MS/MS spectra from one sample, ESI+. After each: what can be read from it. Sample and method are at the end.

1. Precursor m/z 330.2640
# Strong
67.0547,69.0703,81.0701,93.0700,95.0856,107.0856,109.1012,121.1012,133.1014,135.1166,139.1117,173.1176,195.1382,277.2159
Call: Ion formula C18H36NO4+; adduct and structure open. Estimated probability 1.00. Elutes at 4.9 min.
Assigned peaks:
  67.0547 C5H7+
  69.0703 C5H9+
  81.0701 C6H9+
  93.0700 C7H9+
  95.0856 C7H11+
  107.0856 C8H11+
  109.1012 C8H13+
  121.1012 C9H13+
  133.1014 C10H13+ (loss of C8H23NO4)
  135.1166 C10H15+ (loss of C8H21NO4)
  139.1117 C9H15O+ (loss of C9H21NO3)
  173.1176 C9H17O3+ (loss of C9H19NO)
  277.2159 C18H29O2+ (loss of 2 H2O + NH3)

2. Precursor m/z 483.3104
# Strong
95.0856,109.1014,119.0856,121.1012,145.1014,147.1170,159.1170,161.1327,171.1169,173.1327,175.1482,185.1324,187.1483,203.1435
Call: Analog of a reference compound (C#CCOC(=O)C1(C)CCC2(C)CCC3(C)C(=C2C1)CC(=O)C1C2(C)CCC(OC(C)=O)C(C)(C)C2CCC13C); mass difference -68.0626, -C5H8. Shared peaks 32, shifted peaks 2. Ion C30H43O5+, neutral C30H42O5. The link is tentative. Elutes at 4.7 min.
Assigned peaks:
  95.0856 C7H11+
  109.1014 C8H13+
  119.0856 C9H11+
  121.1012 C9H13+
  145.1014 C11H13+
  147.1170 C11H15+
  159.1170 C12H15+
  161.1327 C12H17+
  171.1169 C13H15+
  173.1327 C13H17+
  175.1482 C13H19+
  185.1324 C14H17+
  187.1483 C14H19+
  203.1435 C14H19O+

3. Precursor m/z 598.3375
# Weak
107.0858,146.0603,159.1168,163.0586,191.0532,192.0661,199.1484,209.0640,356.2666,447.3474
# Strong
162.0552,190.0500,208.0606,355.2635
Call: Unassigned. Elutes at 4.8 min.

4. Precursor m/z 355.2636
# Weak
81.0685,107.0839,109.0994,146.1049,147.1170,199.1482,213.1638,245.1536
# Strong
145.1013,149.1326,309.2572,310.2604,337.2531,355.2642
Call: Ion formula C24H35O2+; adduct and structure open. Likely class: Steroids and steroid derivatives. Estimated probability 1.00. Elutes at 4.7 min.
Assigned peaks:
  145.1013 C11H13+
  147.1170 C11H15+
  149.1326 C11H17+
  199.1482 C15H19+ (loss of C9H16O2)
  213.1638 C16H21+ (loss of C8H14O2)
  245.1536 C16H21O2+ (loss of C8H14)
  309.2572 C23H33+ (loss of CH2O2)
  337.2531 C24H33O+ (loss of H2O)
  355.2642 C24H35O2+ precursor

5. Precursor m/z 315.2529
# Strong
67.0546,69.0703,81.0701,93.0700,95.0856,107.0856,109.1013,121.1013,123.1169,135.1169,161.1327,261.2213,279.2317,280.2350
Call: C18H35O4+; most likely C18H34O4 as [M+H]+. No structure assigned. Estimated probability 0.80. Elutes at 4.7 min.
Chance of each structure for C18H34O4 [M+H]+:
  18-hydroxy-(9,10)-epoxy-octadecanoate, O=C(O)CCCCCCCC1OC1CCCCCCCCO 0.10
  not listed 0.90
Assigned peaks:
  67.0546 C5H7+
  69.0703 C5H9+
  81.0701 C6H9+
  93.0700 C7H9+
  95.0856 C7H11+
  107.0856 C8H11+
  109.1013 C8H13+
  121.1013 C9H13+ (loss of C9H22O4)
  123.1169 C9H15+ (loss of C9H20O4)
  135.1169 C10H15+ (loss of C8H20O4)
  161.1327 C12H17+ (loss of C6H18O4)
  261.2213 C18H29O+ (loss of 3 H2O)
  279.2317 C18H31O2+ (loss of 2 H2O)

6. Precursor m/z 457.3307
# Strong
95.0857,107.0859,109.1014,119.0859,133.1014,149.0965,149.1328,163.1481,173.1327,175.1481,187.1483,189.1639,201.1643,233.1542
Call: Ion formula C29H45O4+; adduct and structure open. Likely class: Prenol lipids. Estimated probability 1.00. Elutes at 4.8 min.
Chance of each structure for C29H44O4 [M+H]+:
  30-Norhederagenin, C=C1CCC2(C(=O)O)CCC3(C)C(=CCC4C5(C)CCC(O)C(C)(CO)C5CCC43C)C2C1 0.13
  CC1=C2C3=CCC4C5(C)CC(O)C(O)C(C)C5CCC4(C)C3(C)CCC2(C(=O)O)CCC1C 0.05
  not listed 0.82
Assigned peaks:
  95.0857 C7H11+
  107.0859 C8H11+
  109.1014 C8H13+
  119.0859 C9H11+
  133.1014 C10H13+
  149.0965 C10H13O+
  149.1328 C11H17+
  163.1481 C12H19+
  173.1327 C13H17+
  175.1481 C13H19+
  187.1483 C14H19+
  189.1639 C14H21+
  201.1643 C15H21+
  233.1542 C15H21O2+

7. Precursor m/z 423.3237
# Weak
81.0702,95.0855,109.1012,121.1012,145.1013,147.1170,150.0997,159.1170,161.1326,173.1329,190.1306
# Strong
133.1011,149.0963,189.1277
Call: Ion formula C29H43O2+; adduct and structure open. Likely class: Prenol lipids. Estimated probability 0.99. Elutes at 4.8 min.
Assigned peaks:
  81.0702 C6H9+
  95.0855 C7H11+
  109.1012 C8H13+
  121.1012 C9H13+
  133.1011 C10H13+
  145.1013 C11H13+
  147.1170 C11H15+
  149.0963 C10H13O+
  159.1170 C12H15+
  161.1326 C12H17+
  173.1329 C13H17+
  189.1277 C13H17O+

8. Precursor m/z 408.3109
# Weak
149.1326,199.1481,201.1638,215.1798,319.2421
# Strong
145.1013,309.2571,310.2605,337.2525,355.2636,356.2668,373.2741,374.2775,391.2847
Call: Formula C24H38O4, ion [M+NH4]+. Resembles 12-Ketolithocholic acid (C(C)(CCC(=O)O)C1CCC2C3CCC4CC(O)CCC4(C)C3CC(=O)C12C) but not peak for peak; possibly an isomer. Elutes at 4.7 min.
Assigned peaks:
  145.1013 C11H13+
  149.1326 C11H17+
  199.1481 C15H19+
  201.1638 C15H21+
  215.1798 C16H23+ (loss of C8H19NO4)
  309.2571 C23H33+ (loss of CH9NO4)
  337.2525 C24H33O+ (loss of H9NO3)
  355.2636 C24H35O2+ (loss of 2 H2O + NH3)
  373.2741 C24H37O3+ (loss of H2O + NH3)
  391.2847 C24H39O4+ (loss of NH3)

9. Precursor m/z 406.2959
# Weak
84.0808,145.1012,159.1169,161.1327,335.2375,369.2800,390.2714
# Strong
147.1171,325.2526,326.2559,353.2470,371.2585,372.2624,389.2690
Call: C24H40NO4+; most likely C24H36O4 as [M+NH4]+. No structure assigned. Likely class: Steroids and steroid derivatives. Estimated probability 0.97. Elutes at 4.8 min.
Chance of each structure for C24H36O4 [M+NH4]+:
  3,12-Diketocholanic acid, CC(CCC(=O)O)C1CCC2C3CCC4CC(=O)CCC4(C)C3CC(=O)C12C 0.45
  3,7-Diketocholanic acid, CC(CCC(=O)O)C1CCC2C3C(=O)CC4CC(=O)CCC4(C)C3CCC12C 0.07
  not listed 0.48
Assigned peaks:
  145.1012 C11H13+
  147.1171 C11H15+
  159.1169 C12H15+
  161.1327 C12H17+
  325.2526 C23H33O+ (loss of CH7NO3)
  335.2375 C24H31O+ (loss of H9NO3)
  353.2470 C24H33O2+ (loss of 2 H2O + NH3)
  371.2585 C24H35O3+ (loss of H2O + NH3)
  389.2690 C24H37O4+ (loss of NH3)

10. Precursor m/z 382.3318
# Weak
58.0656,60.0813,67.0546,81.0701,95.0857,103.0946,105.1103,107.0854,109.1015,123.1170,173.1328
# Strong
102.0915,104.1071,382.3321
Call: Ion formula C23H44NO3+; adduct and structure open. Likely class: Fatty Acyls. Estimated probability 1.00. Elutes at 4.8 min.
Assigned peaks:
  60.0813 C3H10N+
  67.0546 C5H7+
  81.0701 C6H9+
  95.0857 C7H11+
  102.0915 C5H12NO+
  104.1071 C5H14NO+
  109.1015 C8H13+
  382.3321 C23H44NO3+ precursor

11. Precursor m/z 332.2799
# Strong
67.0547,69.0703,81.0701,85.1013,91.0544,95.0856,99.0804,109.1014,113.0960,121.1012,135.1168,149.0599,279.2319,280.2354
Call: C18H38NO4+; most likely C18H34O4 as [M+NH4]+. No structure assigned. Estimated probability 0.98. Elutes at 4.9 min.
Assigned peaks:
  67.0547 C5H7+
  69.0703 C5H9+
  81.0701 C6H9+
  85.1013 C6H13+
  91.0544 C7H7+
  95.0856 C7H11+
  99.0804 C6H11O+
  109.1014 C8H13+
  113.0960 C7H13O+
  121.1012 C9H13+
  135.1168 C10H15+ (loss of C8H23NO4)
  279.2319 C18H31O2+ (loss of 2 H2O + NH3)

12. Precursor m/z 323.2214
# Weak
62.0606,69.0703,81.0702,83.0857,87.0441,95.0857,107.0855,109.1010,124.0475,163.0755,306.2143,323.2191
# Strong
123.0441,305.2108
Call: Ion formula C19H31O4+; adduct and structure open. Estimated probability 1.00. Elutes at 4.9 min.
Assigned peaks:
  69.0703 C5H9+
  81.0702 C6H9+
  95.0857 C7H11+
  107.0855 C8H11+
  109.1010 C8H13+
  123.0441 C7H7O2+
  163.0755 C10H11O2+ (loss of C9H20O2)
  305.2108 C19H29O3+ (loss of H2O)
  323.2191 C19H31O4+ precursor

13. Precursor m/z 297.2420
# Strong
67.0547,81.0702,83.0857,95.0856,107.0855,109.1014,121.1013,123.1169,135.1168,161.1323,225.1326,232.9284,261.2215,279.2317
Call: Ion formula C18H33O3+; adduct and structure open. Estimated probability 0.91. Elutes at 4.7 min.
Assigned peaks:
  67.0547 C5H7+
  81.0702 C6H9+
  83.0857 C6H11+
  95.0856 C7H11+
  107.0855 C8H11+ (loss of C10H22O3)
  109.1014 C8H13+ (loss of C10H20O3)
  121.1013 C9H13+ (loss of C9H20O3)
  123.1169 C9H15+ (loss of C9H18O3)
  135.1168 C10H15+ (loss of C8H18O3)
  161.1323 C12H17+ (loss of C6H16O3)
  261.2215 C18H29O+ (loss of 2 H2O)
  279.2317 C18H31O2+ (loss of H2O)

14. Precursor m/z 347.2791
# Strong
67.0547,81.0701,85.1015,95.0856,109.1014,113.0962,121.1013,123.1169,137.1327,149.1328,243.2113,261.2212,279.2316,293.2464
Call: C19H39O5+; most likely C19H38O5 as [M+H]+. No structure assigned. Likely class: Fatty Acyls. Estimated probability 0.98. Elutes at 4.7 min.
Chance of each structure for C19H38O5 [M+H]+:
  methyl (9S,12S,13S)-9,12,13-trihydroxyoctadecanoate, CCCCCC(O)C(O)CCC(O)CCCCCCCC(=O)OC 0.30
  methyl 9,10,13-trihydroxyoctadecanoate, CCCCCC(O)CCC(O)C(O)CCCCCCCC(=O)OC 0.05
  methyl 9,10,12-trihydroxyoctadecanoate, CCCCCCC(O)CC(O)C(O)CCCCCCCC(=O)OC 0.03
  CCCCCC(O)C(O)CC(O)CCCCCCCCC(=O)OC (in silico) 0.03
  not listed 0.59
Assigned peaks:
  67.0547 C5H7+
  81.0701 C6H9+
  85.1015 C6H13+
  95.0856 C7H11+
  109.1014 C8H13+
  113.0962 C7H13O+
  121.1013 C9H13+
  123.1169 C9H15+
  137.1327 C10H17+
  149.1328 C11H17+ (loss of C8H22O5)
  243.2113 C18H27+ (loss of CH12O5)
  261.2212 C18H29O+ (loss of CH10O4)
  279.2316 C18H31O2+ (loss of CH8O3)
  293.2464 C19H33O2+ (loss of 3 H2O)

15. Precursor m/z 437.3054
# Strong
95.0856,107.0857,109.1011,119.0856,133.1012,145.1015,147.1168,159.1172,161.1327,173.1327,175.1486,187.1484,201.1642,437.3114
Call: No confident match or formula. Elutes at 4.7 min.

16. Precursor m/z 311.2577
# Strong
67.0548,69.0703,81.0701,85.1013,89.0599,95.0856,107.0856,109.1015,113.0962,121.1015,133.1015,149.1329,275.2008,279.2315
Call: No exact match. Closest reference: 8-hydroxy-8-(3-octyloxiran-2-yl)octanoic acid, CCCCCCCCC1OC1C(O)CCCCCCC(=O)O ([M+H-H2O]+ 297.2424), shifted by +14.0157 (+CH2). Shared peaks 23, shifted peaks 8. Ion formula C19H35O3+. The link is tentative. Elutes at 4.7 min.
Assigned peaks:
  67.0548 C5H7+
  69.0703 C5H9+
  81.0701 C6H9+
  85.1013 C6H13+
  95.0856 C7H11+
  107.0856 C8H11+
  109.1015 C8H13+
  121.1015 C9H13+ (loss of C10H22O3)
  133.1015 C10H13+ (loss of C9H22O3)
  149.1329 C11H17+ (loss of C8H18O3)
  279.2315 C18H31O2+ (loss of CH4O)

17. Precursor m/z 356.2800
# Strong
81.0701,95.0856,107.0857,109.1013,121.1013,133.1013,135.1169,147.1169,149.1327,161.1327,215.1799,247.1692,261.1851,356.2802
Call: Level 4: C20H38NO4+. Elutes at 4.7 min.
Assigned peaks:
  81.0701 C6H9+
  95.0856 C7H11+
  107.0857 C8H11+
  109.1013 C8H13+
  121.1013 C9H13+
  133.1013 C10H13+
  135.1169 C10H15+
  147.1169 C11H15+
  149.1327 C11H17+
  161.1327 C12H17+ (loss of C8H21NO4)
  261.1851 C17H25O2+ (loss of C3H13NO2)
  356.2802 C20H38NO4+ precursor

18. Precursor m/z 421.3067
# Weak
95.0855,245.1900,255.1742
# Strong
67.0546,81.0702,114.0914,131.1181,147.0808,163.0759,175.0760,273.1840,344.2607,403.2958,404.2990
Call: Tentative composition C24H41N2O4+. Estimated probability 0.89. Elutes at 4.6 min.
Assigned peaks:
  67.0546 C5H7+
  81.0702 C6H9+
  95.0855 C7H11+
  114.0914 C6H12NO+
  131.1181 C6H15N2O+
  147.0808 C10H11O+
  163.0759 C10H11O2+
  175.0760 C11H11O2+
  245.1900 C17H25O+ (loss of C7H16N2O3)
  273.1840 C18H25O2+ (loss of C6H16N2O2)
  403.2958 C24H39N2O3+ (loss of H2O)

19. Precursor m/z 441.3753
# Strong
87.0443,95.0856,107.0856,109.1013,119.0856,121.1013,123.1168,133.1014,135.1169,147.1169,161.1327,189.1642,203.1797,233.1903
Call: Ion formula C30H49O2+; adduct and structure open. Likely class: Prenol lipids. Estimated probability 1.00. Elutes at 4.7 min.
Assigned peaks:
  87.0443 C4H7O2+
  95.0856 C7H11+
  107.0856 C8H11+
  109.1013 C8H13+
  119.0856 C9H11+
  121.1013 C9H13+
  123.1168 C9H15+
  133.1014 C10H13+
  135.1169 C10H15+
  147.1169 C11H15+
  161.1327 C12H17+
  189.1642 C14H21+
  203.1797 C15H23+
  233.1903 C16H25O+

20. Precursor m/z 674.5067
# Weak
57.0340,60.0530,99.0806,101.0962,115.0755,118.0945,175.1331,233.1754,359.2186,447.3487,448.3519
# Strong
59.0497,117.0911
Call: [M+NH4]+ of C33H68O12: PPG (11), CC(O)COC(C)COC(C)COC(C)COC(C)COC(C)COC(C)COC(C)COC(C)COC(C)COC(C)CO. Likely class: Organooxygen compounds. Estimated probability 0.94. Elutes at 4.8 min.
Chance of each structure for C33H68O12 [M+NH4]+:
  PPG (11), CC(O)COC(C)COC(C)COC(C)COC(C)COC(C)COC(C)COC(C)COC(C)COC(C)COC(C)CO 0.94
  not listed 0.06
Assigned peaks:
  57.0340 C3H5O+
  59.0497 C3H7O+
  115.0755 C6H11O2+
  117.0911 C6H13O2+
  175.1331 C9H19O3+
  233.1754 C12H25O4+

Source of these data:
Species: Mus musculus
Acquired on: Q Exactive
Preparation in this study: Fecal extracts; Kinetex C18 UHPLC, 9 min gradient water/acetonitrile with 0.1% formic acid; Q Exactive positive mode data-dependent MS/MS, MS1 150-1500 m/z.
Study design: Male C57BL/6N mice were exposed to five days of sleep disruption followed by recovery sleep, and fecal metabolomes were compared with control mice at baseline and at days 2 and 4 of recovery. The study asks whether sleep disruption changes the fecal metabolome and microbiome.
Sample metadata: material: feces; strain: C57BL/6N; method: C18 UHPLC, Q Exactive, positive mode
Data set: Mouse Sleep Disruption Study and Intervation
